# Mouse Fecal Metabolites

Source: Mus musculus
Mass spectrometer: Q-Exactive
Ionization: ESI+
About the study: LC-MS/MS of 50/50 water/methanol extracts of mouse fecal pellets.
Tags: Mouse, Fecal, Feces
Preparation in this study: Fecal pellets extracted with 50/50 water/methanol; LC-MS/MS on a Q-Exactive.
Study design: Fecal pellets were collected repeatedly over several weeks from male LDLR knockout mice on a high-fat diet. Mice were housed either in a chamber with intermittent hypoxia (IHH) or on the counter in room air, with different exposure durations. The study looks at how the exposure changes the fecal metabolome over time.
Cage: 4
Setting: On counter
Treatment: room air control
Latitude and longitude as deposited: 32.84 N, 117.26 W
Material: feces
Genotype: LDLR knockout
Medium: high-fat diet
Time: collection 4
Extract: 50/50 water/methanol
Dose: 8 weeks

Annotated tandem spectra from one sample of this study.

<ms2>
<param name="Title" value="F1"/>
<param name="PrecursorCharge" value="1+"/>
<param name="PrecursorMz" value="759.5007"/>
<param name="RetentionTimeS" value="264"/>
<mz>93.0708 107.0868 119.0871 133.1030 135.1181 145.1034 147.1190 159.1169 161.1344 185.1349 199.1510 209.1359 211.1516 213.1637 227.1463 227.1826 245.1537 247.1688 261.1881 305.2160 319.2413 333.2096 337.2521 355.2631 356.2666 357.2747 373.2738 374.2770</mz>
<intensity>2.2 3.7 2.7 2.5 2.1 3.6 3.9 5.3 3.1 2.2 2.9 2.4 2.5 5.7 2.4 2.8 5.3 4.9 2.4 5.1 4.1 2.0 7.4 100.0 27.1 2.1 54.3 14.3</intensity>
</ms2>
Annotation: No confident match or formula.

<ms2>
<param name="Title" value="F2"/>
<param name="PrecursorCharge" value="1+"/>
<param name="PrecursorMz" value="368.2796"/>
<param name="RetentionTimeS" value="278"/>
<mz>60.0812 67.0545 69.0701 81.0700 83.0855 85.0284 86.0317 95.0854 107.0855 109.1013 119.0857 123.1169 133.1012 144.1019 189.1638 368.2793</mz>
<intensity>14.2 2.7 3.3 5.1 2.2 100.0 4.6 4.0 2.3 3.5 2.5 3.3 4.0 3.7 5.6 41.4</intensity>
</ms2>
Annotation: [M+H]+ of CAR 14:2, C21H37NO4 (rule-based lipid annotation).
Annotated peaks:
60.0812 C3H10N+
81.0700 C6H9+
85.0284 C4H5O2+
95.0854 C7H11+
133.1012 C10H13+
189.1638 C14H21+ (C7H17NO4 lost)
368.2793 C21H38NO4+ (precursor)

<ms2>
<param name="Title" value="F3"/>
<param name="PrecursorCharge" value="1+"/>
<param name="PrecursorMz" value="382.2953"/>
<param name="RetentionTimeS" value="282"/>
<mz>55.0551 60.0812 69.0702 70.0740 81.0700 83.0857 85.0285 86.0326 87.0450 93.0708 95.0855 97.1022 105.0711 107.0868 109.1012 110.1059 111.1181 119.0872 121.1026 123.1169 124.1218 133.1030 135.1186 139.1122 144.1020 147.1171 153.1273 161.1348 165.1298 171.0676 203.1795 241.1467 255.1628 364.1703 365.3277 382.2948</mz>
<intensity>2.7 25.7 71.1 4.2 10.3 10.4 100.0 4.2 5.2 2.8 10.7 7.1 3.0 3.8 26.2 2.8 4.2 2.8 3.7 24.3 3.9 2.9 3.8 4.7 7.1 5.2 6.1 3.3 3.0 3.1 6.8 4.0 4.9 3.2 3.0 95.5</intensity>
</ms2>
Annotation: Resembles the [M+H]+ spectrum of CAR 18:2 (m/z 424.3421); the precursor differs by -C3H6. Likely C22H39NO4, observed as [M+H]+. The link is tentative.
Annotated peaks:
55.0551 C4H7+
60.0812 C3H10N+
69.0702 C5H9+
81.0700 C6H9+
83.0857 C6H11+
85.0285 C4H5O2+
95.0855 C7H11+
97.1022 C7H13+
105.0711 C8H9+
109.1012 C8H13+
111.1181 C8H15+
123.1169 C9H15+
144.1020 C7H14NO2+
147.1171 C11H15+
203.1795 C15H23+ (C7H17NO4 lost)
382.2948 C22H40NO4+ (precursor)

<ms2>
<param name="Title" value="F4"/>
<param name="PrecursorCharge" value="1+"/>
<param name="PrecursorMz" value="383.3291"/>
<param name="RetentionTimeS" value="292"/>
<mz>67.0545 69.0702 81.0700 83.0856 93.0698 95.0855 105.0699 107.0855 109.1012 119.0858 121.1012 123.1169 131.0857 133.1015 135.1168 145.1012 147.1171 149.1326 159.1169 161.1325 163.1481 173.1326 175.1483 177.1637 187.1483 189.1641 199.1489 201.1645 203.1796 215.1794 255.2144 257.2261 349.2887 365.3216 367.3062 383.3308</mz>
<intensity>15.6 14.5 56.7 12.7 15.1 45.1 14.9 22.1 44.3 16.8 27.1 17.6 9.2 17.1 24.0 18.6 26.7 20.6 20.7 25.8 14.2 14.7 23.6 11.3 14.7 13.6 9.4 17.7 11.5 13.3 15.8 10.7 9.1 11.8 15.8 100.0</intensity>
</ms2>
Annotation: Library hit: 24-oxocholesterol (LMST01010133); C27H44O2; [M+H-H2O]+; CC(C)C(=O)CCC(C)C1CCC2C3CC=C4CC(O)CCC4(C)C3CCC12C. Class: Steroids and steroid derivatives.
Annotated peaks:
67.0545 C5H7+
69.0702 C5H9+
81.0700 C6H9+
83.0856 C6H11+
93.0698 C7H9+
95.0855 C7H11+
105.0699 C8H9+
107.0855 C8H11+
109.1012 C8H13+
119.0858 C9H11+
121.1012 C9H13+
123.1169 C9H15+
131.0857 C10H11+
133.1015 C10H13+
135.1168 C10H15+
145.1012 C11H13+
147.1171 C11H15+
149.1326 C11H17+
159.1169 C12H15+
161.1325 C12H17+
163.1481 C12H19+
173.1326 C13H17+
175.1483 C13H19+
177.1637 C13H21+
187.1483 C14H19+ (C13H24O lost)
189.1641 C14H21+ (C13H22O lost)
199.1489 C15H19+ (C12H24O lost)
201.1645 C15H21+ (C12H22O lost)
203.1796 C15H23+ (C12H20O lost)
215.1794 C16H23+ (C11H20O lost)
365.3216 C27H41+ (H2O lost)
383.3308 C27H43O+ (precursor)

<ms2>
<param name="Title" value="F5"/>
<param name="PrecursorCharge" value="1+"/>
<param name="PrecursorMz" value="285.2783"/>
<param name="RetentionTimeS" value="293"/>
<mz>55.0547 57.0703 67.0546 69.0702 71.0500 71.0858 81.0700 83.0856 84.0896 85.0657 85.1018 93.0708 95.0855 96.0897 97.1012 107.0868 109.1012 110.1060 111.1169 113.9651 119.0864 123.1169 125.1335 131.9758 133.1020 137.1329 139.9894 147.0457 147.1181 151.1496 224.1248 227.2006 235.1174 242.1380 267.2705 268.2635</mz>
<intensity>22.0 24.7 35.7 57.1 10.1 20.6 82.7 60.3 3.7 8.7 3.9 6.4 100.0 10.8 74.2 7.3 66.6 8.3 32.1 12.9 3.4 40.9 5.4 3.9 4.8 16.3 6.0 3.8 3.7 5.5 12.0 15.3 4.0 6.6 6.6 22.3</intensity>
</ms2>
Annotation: Composition C18H37O2+; not identified further. Class: Fatty Acyls. Confidence 1.00.
Annotated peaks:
55.0547 C4H7+
57.0703 C4H9+
67.0546 C5H7+
69.0702 C5H9+
71.0500 C4H7O+
71.0858 C5H11+
81.0700 C6H9+
83.0856 C6H11+
85.0657 C5H9O+
93.0708 C7H9+ (C11H28O2 lost)
95.0855 C7H11+ (C11H26O2 lost)
97.1012 C7H13+ (C11H24O2 lost)
109.1012 C8H13+ (C10H24O2 lost)
111.1169 C8H15+ (C10H22O2 lost)
123.1169 C9H15+ (C9H22O2 lost)
125.1335 C9H17+ (C9H20O2 lost)
137.1329 C10H17+ (C8H20O2 lost)
227.2006 C14H27O2+ (C4H10 lost)

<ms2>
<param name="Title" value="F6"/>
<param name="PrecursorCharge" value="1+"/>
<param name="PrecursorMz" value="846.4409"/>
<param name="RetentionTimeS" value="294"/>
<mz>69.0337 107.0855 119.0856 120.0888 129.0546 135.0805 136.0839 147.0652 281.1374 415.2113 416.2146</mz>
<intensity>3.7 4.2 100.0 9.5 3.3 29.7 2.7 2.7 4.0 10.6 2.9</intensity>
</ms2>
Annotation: Unknown.

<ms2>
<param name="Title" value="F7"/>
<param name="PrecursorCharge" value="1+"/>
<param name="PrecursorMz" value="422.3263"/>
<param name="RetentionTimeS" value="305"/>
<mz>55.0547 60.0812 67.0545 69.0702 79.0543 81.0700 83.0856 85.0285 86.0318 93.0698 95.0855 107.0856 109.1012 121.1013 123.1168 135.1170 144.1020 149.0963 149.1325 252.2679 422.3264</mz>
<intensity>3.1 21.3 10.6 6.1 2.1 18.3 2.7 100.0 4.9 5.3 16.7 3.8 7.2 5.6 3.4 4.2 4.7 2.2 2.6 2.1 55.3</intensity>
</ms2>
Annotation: [M+H]+ of CAR 18:3, C25H43NO4 (rule-based lipid annotation).
Annotated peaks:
60.0812 C3H10N+
67.0545 C5H7+
69.0702 C5H9+
81.0700 C6H9+
85.0285 C4H5O2+
93.0698 C7H9+
95.0855 C7H11+
109.1012 C8H13+
121.1013 C9H13+
135.1170 C10H15+
144.1020 C7H14NO2+
422.3264 C25H44NO4+ (precursor)

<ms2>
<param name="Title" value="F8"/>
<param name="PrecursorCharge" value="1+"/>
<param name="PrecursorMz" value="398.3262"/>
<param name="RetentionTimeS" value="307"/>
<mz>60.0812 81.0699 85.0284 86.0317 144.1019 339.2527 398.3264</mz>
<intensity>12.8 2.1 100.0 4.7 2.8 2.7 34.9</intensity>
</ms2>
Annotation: Composition C23H44NO4+; not identified further. Class: Fatty Acyls. Confidence 1.00.
Annotated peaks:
60.0812 C3H10N+
85.0284 C4H5O2+
398.3264 C23H44NO4+ (precursor)

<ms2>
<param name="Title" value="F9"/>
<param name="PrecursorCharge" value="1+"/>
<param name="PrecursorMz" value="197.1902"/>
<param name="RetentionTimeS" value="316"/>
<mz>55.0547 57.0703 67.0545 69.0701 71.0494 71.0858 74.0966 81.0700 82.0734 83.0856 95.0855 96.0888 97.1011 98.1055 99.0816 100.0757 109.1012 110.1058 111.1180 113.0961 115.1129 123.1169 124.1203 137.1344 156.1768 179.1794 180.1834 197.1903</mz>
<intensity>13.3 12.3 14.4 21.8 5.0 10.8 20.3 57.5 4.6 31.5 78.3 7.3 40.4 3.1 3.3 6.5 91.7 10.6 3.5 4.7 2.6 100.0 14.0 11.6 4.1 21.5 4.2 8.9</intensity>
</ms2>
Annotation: Composition C13H25O+; not identified further. Confidence 0.92.
Annotated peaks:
55.0547 C4H7+ (C9H18O lost)
57.0703 C4H9+ (C9H16O lost)
67.0545 C5H7+ (C8H18O lost)
69.0701 C5H9+ (C8H16O lost)
71.0494 C4H7O+ (C9H18 lost)
71.0858 C5H11+ (C8H14O lost)
81.0700 C6H9+ (C7H16O lost)
83.0856 C6H11+ (C7H14O lost)
95.0855 C7H11+ (C6H14O lost)
97.1011 C7H13+ (C6H12O lost)
109.1012 C8H13+ (C5H12O lost)
113.0961 C7H13O+ (C6H12 lost)
123.1169 C9H15+ (C4H10O lost)
179.1794 C13H23+ (H2O lost)
197.1903 C13H25O+ (precursor)

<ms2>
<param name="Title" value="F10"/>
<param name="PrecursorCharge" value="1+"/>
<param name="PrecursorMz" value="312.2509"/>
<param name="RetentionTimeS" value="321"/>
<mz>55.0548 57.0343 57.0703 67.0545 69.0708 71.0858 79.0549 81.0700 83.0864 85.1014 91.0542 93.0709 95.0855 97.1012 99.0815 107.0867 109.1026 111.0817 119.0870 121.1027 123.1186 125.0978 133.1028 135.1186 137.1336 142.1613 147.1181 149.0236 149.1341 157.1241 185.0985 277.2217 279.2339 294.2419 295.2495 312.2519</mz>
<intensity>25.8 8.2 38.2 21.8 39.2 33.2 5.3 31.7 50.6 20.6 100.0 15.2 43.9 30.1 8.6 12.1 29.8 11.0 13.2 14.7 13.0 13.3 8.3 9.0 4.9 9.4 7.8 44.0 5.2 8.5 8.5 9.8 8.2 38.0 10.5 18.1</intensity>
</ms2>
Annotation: Composition C18H34NO3+; not identified further. Confidence 0.97.
Annotated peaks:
55.0548 C4H7+
57.0343 C3H5O+
57.0703 C4H9+
67.0545 C5H7+
69.0708 C5H9+
71.0858 C5H11+
79.0549 C6H7+
81.0700 C6H9+
83.0864 C6H11+
85.1014 C6H13+
91.0542 C7H7+
93.0709 C7H9+
95.0855 C7H11+
97.1012 C7H13+
99.0815 C6H11O+
107.0867 C8H11+
137.1336 C10H17+ (C8H17NO3 lost)
294.2419 C18H32NO2+ (H2O lost)
312.2519 C18H34NO3+ (precursor)

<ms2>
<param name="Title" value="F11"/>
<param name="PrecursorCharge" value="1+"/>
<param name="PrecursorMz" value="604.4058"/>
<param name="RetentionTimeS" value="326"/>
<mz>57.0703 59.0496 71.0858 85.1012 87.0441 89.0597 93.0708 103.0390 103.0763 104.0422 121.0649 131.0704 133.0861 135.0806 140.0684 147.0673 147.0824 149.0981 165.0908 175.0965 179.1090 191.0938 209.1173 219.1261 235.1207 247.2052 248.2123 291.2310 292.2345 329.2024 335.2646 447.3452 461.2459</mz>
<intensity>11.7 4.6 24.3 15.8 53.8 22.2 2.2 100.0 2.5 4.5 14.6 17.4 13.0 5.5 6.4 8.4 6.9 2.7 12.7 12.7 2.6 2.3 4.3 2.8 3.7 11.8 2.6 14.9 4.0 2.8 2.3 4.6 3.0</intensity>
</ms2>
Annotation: Level 3: related to the [M+NH4]+ ion of Nonoxynol-9, CCCCCCCCCc1ccc(OCCOCCOCCOCCOCCOCCOCCOCCOCCO)cc1, with -C2H6 (-30.0470 Da). That gives C31H54O10 ([M+NH4]+). The scaffold is a hypothesis.
Annotated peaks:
57.0703 C4H9+
71.0858 C5H11+
85.1012 C6H13+
87.0441 C4H7O2+
89.0597 C4H9O2+
93.0708 C7H9+
103.0390 C4H7O3+
121.0649 C8H9O+
131.0704 C6H11O3+
133.0861 C6H13O3+
135.0806 C9H11O+
165.0908 C10H13O2+
175.0965 C8H15O4+
209.1173 C12H17O3+
247.2052 C17H27O+
291.2310 C19H31O2+

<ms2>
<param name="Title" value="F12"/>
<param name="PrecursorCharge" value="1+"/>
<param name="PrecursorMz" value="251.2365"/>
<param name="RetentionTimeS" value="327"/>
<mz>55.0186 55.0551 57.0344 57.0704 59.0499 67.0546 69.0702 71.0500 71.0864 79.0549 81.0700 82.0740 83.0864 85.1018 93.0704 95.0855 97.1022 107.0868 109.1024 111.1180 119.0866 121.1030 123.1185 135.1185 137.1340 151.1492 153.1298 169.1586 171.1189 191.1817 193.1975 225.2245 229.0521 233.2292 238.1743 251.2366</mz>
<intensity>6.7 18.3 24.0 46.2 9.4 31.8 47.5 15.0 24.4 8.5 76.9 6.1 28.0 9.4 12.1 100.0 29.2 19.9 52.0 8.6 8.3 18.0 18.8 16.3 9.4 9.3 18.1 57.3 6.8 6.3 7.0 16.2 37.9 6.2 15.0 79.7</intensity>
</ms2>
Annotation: Composition C17H31O+; not identified further. Class: Organooxygen compounds. Confidence 1.00.
Annotated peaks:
55.0186 C3H3O+ (C14H28 lost)
55.0551 C4H7+ (C13H24O lost)
57.0344 C3H5O+ (C14H26 lost)
57.0704 C4H9+ (C13H22O lost)
59.0499 C3H7O+ (C14H24 lost)
67.0546 C5H7+ (C12H24O lost)
69.0702 C5H9+ (C12H22O lost)
71.0500 C4H7O+ (C13H24 lost)
71.0864 C5H11+ (C12H20O lost)
79.0549 C6H7+ (C11H24O lost)
81.0700 C6H9+ (C11H22O lost)
83.0864 C6H11+ (C11H20O lost)
85.1018 C6H13+ (C11H18O lost)
93.0704 C7H9+ (C10H22O lost)
95.0855 C7H11+ (C10H20O lost)
97.1022 C7H13+ (C10H18O lost)
109.1024 C8H13+ (C9H18O lost)
111.1180 C8H15+ (C9H16O lost)
119.0866 C9H11+ (C8H20O lost)
151.1492 C11H19+ (C6H12O lost)
169.1586 C11H21O+ (C6H10 lost)
251.2366 C17H31O+ (precursor)

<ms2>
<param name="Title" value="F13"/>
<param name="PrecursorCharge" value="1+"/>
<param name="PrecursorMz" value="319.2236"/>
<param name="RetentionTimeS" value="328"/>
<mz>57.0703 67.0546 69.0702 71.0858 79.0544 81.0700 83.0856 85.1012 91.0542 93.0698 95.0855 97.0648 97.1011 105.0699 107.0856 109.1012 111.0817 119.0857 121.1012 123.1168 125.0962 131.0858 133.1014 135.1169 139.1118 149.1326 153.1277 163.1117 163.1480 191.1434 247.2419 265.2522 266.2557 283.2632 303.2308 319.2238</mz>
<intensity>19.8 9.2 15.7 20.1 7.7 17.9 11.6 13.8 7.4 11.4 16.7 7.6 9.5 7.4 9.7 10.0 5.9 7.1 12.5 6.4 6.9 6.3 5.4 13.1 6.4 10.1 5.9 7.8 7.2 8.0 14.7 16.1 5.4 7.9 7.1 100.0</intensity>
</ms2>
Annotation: Composition C18H32NaO3+; not identified further. This ion alone may not settle the call. Confidence 0.98.
Annotated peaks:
57.0703 C4H9+
67.0546 C5H7+
69.0702 C5H9+
71.0858 C5H11+
79.0544 C6H7+
81.0700 C6H9+
83.0856 C6H11+
85.1012 C6H13+
91.0542 C7H7+
93.0698 C7H9+
95.0855 C7H11+
97.0648 C6H9O+
97.1011 C7H13+
105.0699 C8H9+
107.0856 C8H11+
109.1012 C8H13+
111.0817 C7H11O+
119.0857 C9H11+
121.1012 C9H13+ (C9H19NaO3 lost)
123.1168 C9H15+ (C9H17NaO3 lost)
125.0962 C8H13O+ (C10H19NaO2 lost)
131.0858 C10H11+ (C8H21NaO3 lost)
133.1014 C10H13+ (C8H19NaO3 lost)
135.1169 C10H15+ (C8H17NaO3 lost)
139.1118 C9H15O+ (C9H17NaO2 lost)
149.1326 C11H17+ (C7H15NaO3 lost)
153.1277 C10H17O+ (C8H15NaO2 lost)
163.1117 C11H15O+ (C7H17NaO2 lost)
163.1480 C12H19+ (C6H13NaO3 lost)
191.1434 C13H19O+ (C5H13NaO2 lost)
319.2238 C18H32NaO3+ (precursor)

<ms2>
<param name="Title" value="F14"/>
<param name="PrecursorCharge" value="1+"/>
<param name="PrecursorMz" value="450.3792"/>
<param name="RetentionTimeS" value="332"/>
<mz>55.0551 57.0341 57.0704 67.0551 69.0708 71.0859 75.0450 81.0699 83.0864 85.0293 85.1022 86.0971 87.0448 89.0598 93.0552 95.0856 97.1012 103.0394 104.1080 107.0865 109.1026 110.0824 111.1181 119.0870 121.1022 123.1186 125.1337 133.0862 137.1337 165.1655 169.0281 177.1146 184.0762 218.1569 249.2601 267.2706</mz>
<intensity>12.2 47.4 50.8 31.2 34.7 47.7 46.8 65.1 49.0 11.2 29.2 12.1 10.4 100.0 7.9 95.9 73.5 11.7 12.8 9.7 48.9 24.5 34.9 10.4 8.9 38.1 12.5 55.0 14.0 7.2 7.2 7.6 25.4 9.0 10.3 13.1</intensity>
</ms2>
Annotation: Likely formula C24H48O6 ([M+NH4]+, ion C24H52NO6+). Confidence 0.93.
Annotated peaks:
55.0551 C4H7+
57.0341 C3H5O+
57.0704 C4H9+
67.0551 C5H7+
69.0708 C5H9+
71.0859 C5H11+
75.0450 C3H7O2+
81.0699 C6H9+
83.0864 C6H11+
85.0293 C4H5O2+
85.1022 C6H13+
87.0448 C4H7O2+
93.0552 C3H9O3+
95.0856 C7H11+
97.1012 C7H13+
103.0394 C4H7O3+
107.0865 C8H11+
121.1022 C9H13+
125.1337 C9H17+
137.1337 C10H17+
